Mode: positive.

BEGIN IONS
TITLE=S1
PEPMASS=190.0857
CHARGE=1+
57.070 5
84.081 2
93.070 2
98.023 6 C4H4NO2+ loss of C7H8
105.070 2
107.049 2
116.973 5
120.081 100 C8H10N+ loss of C3H2O2
121.084 5
130.989 9
131.085 4 C10H11+ loss of CHNO2
134.000 20
143.085 3
145.101 5
149.023 7
151.072 4
162.068 3
162.091 9 C10H12NO+ loss of CO
163.075 2
167.977 2
173.036 3
190.086 14 C11H12NO2+ precursor
END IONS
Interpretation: C11H12NO2+; most likely C11H11NO2 as [M+H]+. No structure assigned. Observed at 2.9 min.

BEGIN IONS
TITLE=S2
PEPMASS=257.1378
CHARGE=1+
81.070 76 C6H9+
95.085 15 C7H11+
99.080 28 C6H11O+
102.091 20
116.107 29
123.116 25 C9H15+
125.023 55 C6H5O3+
137.096 13 C9H13O+
139.075 15 C8H11O2+
141.054 63 C7H9O3+
151.072 15
153.054 93 C8H9O3+
163.072 18
165.054 15
165.090 40 C10H13O2+ loss of C3H8O3
177.090 30 C11H13O2+ loss of C2H8O3
183.101 21 C10H15O3+ loss of C3H6O2
195.065 46 C10H11O4+ loss of C3H10O
213.075 62 C10H13O5+ loss of C3H8
221.117 84 C13H17O3+ loss of 2 H2O
239.127 100 C13H19O4+ loss of H2O
257.138 97 C13H21O5+ precursor
END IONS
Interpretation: C13H21O5+; most likely C13H20O5 as [M+H]+. No structure assigned. Observed at 2.9 min.
Structure candidates for C13H20O5 [M+H]+, most likely first: 0.07 Cc1c(O)cc(CC(O)CCC(C)CO)oc1=O (in silico); 0.03 Cc1c(O)cc(CC(O)CCCCCO)oc1=O (in silico); 0.90 other

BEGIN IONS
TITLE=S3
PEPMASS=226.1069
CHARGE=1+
55.054 8 C4H7+
101.060 16 C5H9O2+
107.085 7 C8H11+
108.044 15 C6H6NO+
126.055 12 C6H8NO2+
135.044 15 C8H7O2+ loss of C3H9NO2
139.074 7 C8H11O2+ loss of C3H5NO2
149.096 9 C10H13O+ loss of CH3NO3
150.091 10 C9H12NO+ loss of C2H4O3
151.072 27
161.096 7
162.007 7
163.073 14
165.088 25
165.102 9
167.106 8 C10H15O2+ loss of CHNO2
179.106 9
180.101 49 C10H14NO2+ loss of CH2O2
184.096 21 C9H14NO3+ loss of C2H2O
195.098 7
208.096 35 C11H14NO3+ loss of H2O
226.107 100 C11H16NO4+ precursor
END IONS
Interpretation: C11H16NO4+; most likely C11H15NO4 as [M+H]+. No structure assigned. Observed at 2.9 min.
Structure candidates for C11H15NO4 [M+H]+, most likely first: 0.11 5-[2-formyl-5-(hydroxymethyl)pyrrol-1-yl]pentanoic acid, O=Cc1ccc(CO)n1CCCCC(=O)O (in silico); 0.89 other

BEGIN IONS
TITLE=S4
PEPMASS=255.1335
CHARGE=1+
86.096 3 C5H12N+
100.039 3 C4H6NO2+
138.127 3 C9H16N+
142.050 7 C6H8NO3+
150.127 4 C10H16N+
164.107 3 C10H14NO+ loss of C2H5NO3
173.096 4
180.101 5 C10H14NO2+ loss of C2H5NO2
182.117 6 C10H16NO2+ loss of C2H3NO2
191.106 8
198.063 6 C8H10N2O4+•
198.112 21 C10H16NO3+ loss of C2H3NO
209.130 12
210.112 46 C11H16NO3+ loss of CH3NO
211.115 3
211.144 3 C11H19N2O2+ loss of CO2
214.041 3
219.101 4
227.139 14 C11H19N2O3+ loss of CO
237.112 3
238.107 15 C12H16NO4+ loss of NH3
255.133 100 C12H19N2O4+ precursor
END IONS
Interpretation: C12H19N2O4+; most likely C12H18N2O4 as [M+H]+. No structure assigned. Observed at 2.9 min.

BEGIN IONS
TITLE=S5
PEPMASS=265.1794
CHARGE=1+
57.034 7 C3H5O+
59.049 4 C3H7O+
81.070 4 C6H9+
83.049 11 C5H7O+
95.049 16 C6H7O+
99.044 11 C5H7O2+
101.060 100 C5H9O2+
105.070 6 C8H9+
107.085 5 C8H11+
120.081 8
131.085 4 C10H11+
145.101 8 C11H13+
147.117 14 C11H15+
149.132 8 C11H17+
153.091 13 C9H13O2+
173.132 6 C13H17+ loss of C3H8O3
185.132 5 C14H17+ loss of C2H8O3
202.134 7
211.148 6 C16H19+ loss of 3 H2O
246.124 4
247.169 5 C16H23O2+ loss of H2O
265.180 12 C16H25O3+ precursor
END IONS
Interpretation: Composition C16H25O3+; not identified further. Observed at 2.9 min.

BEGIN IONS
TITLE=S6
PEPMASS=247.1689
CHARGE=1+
67.054 14 C5H7+
79.054 12 C6H7+
81.033 14 C5H5O+
81.070 11 C6H9+
83.049 25 C5H7O+
91.054 8 C7H7+
93.070 7 C7H9+
95.049 100 C6H7O+
99.044 43 C5H7O2+
105.070 22 C8H9+
107.085 18 C8H11+
109.065 23 C7H9O+
119.085 7 C9H11+
133.101 11 C10H13+
135.080 74 C9H11O+
135.116 7 C10H15+
147.117 46 C11H15+
149.132 32 C11H17+ loss of C5H6O2
206.115 33
207.099 10
229.158 9 C16H21O+ loss of H2O
247.169 48 C16H23O2+ precursor
END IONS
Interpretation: Composition C16H23O2+; not identified further. Observed at 2.9 min.

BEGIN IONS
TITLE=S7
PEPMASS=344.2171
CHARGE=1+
84.081 20 C5H10N+
86.096 25 C5H12N+
111.055 5 C5H7N2O+
126.091 97 C7H12NO+
128.107 16 C7H14NO+
134.000 6
143.118 13 C7H15N2O+
153.088 10
156.102 15 C8H14NO2+
165.088 9
188.074 22
189.123 100 C8H17N2O3+
190.063 57
190.127 6
191.066 4
192.060 11
195.099 9
227.046 7
259.999 5
264.030 7
284.079 5
300.007 9
END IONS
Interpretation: C16H30N3O5+; most likely C16H29N3O5 as [M+H]+. No structure assigned. Class: Carboxylic acids and derivatives. Observed at 3.0 min.
Structure candidates for C16H29N3O5 [M+H]+, most likely first: 0.15 CC(=O)NCCCCC(NC(=O)C(CC(C)C)NC(C)=O)C(=O)O (in silico); 0.04 CCC(C)C(NC(C)=O)C(=O)NC(CCCCNC(C)=O)C(=O)O (in silico); 0.81 other

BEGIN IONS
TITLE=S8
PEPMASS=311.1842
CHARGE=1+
81.033 4 C5H5O+
81.070 4 C6H9+
85.065 19 C5H9O+
100.076 5
105.070 6 C8H9+
111.044 18 C6H7O2+
117.070 8 C9H9+
129.054 100 C6H9O3+
135.116 8 C10H15+
145.101 30 C11H13+
147.116 6 C11H15+
163.111 14 C11H15O+
173.096 86
174.099 6
191.106 82 C12H15O2+
192.110 5
208.133 16
249.106 12
260.080 6
293.175 5 C17H25O4+ loss of H2O
293.210 13
311.184 37 C17H27O5+ precursor
END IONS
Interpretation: Composition C17H27O5+; not identified further. Observed at 3.0 min.

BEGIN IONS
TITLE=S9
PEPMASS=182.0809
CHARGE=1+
80.049 23 C5H6N+
95.049 3
113.963 4
122.060 100 C7H8NO+ loss of C2H4O2
123.044 5 C7H7O2+ loss of C2H5NO
123.063 5
137.096 2
140.070 11 C7H10NO2+ loss of C2H2O
141.054 36 C7H9O3+ loss of C2H3N
163.075 3
164.070 7 C9H10NO2+ loss of H2O
165.091 7
182.080 11 C9H12NO3+ precursor
END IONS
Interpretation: Composition C9H12NO3+; not identified further. Observed at 3.1 min.

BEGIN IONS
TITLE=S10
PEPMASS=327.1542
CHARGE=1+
84.044 34 C4H6NO+
86.096 5 C5H12N+
102.055 45 C4H8NO2+
107.085 6 C8H11+
129.054 9 C6H9O3+
138.127 6 C9H16N+
152.107 7 C9H14NO+
156.102 6 C8H14NO2+
162.091 5 C10H12NO+
180.101 12 C10H14NO2+
196.060 17 C9H10NO4+
197.128 22 C10H17N2O2+
198.112 43 C10H16NO3+
235.144 9 C13H19N2O2+ loss of C2H4O4
263.139 8 C14H19N2O3+ loss of CH2O2 + H2O
264.122 8 C14H18NO4+ loss of CH5NO2
281.149 16 C14H21N2O4+ loss of CH2O2
282.131 6
291.133 9 C15H19N2O4+ loss of 2 H2O
299.159 5 C14H23N2O5+ loss of CO
309.143 13 C15H21N2O5+ loss of H2O
327.154 100 C15H23N2O6+ precursor
END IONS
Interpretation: Composition C15H23N2O6+; not identified further. Observed at 3.1 min.

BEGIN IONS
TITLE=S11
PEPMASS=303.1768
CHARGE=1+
113.059 25
165.088 100 C6H9N6+
166.092 3
195.099 82
196.102 4
202.105 3
241.140 3 C9H17N6O2+ loss of C2H6O2
271.151 3 C10H19N6O3+ loss of CH4O
END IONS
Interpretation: Level 2: C11H23N6O4 | [M]+ | COCN(COC)c1nc(N)nc(N(COC)COC)[nH+]1. Belongs to Organoheterocyclic compounds. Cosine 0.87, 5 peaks. Observed at 3.1 min.

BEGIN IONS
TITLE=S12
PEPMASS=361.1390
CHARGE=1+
170.060 4 C11H8NO+
178.086 9 C10H12NO2+
185.107 4
199.123 7 C13H15N2+
200.094 6
213.102 6 C13H13N2O+
227.118 12 C14H15N2O+
241.097 4 C14H13N2O2+
255.112 41 C15H15N2O2+
256.117 4
271.107 3
273.123 100 C15H17N2O3+ loss of C3H4O3
274.126 11
283.107 41 C16H15N2O3+ loss of C2H6O3
284.110 5
297.122 5 C17H17N2O3+ loss of CH2O2 + H2O
301.118 57 C16H17N2O4+ loss of C2H4O2
302.122 5
315.133 12 C17H19N2O4+ loss of CH2O2
325.116 3
333.144 23 C17H21N2O5+ loss of CO
343.125 16
END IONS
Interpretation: C18H21N2O6+; most likely C18H20N2O6 as [M+H]+. No structure assigned. Observed at 3.1 min.
Structure candidates for C18H20N2O6 [M+H]+, most likely first: 0.09 CC1=C(CCC(=O)O)C(=Cc2[nH]c(C=O)c(C)c2CCC(=O)O)NC1=O (in silico); 0.03 Cc1c(-c2[nH]c(C=O)c(CCC(=O)O)c2C)[nH]c(C=O)c1CCC(=O)O (in silico); 0.03 Cc1c(C=O)[nH]c(-c2[nH]c(C=O)c(C)c2CCC(=O)O)c1CCC(=O)O (in silico); 0.85 other

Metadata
Sample origin: Alternaria
Acquired on: Q Exactive
Material: fungal culture extract
Extract: ethyl acetate
Time: 3 weeks
Method: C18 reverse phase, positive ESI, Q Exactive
Data set: Chemical and Genetic Fungal Diversity
Tags: LCMS, ALTERNARIA
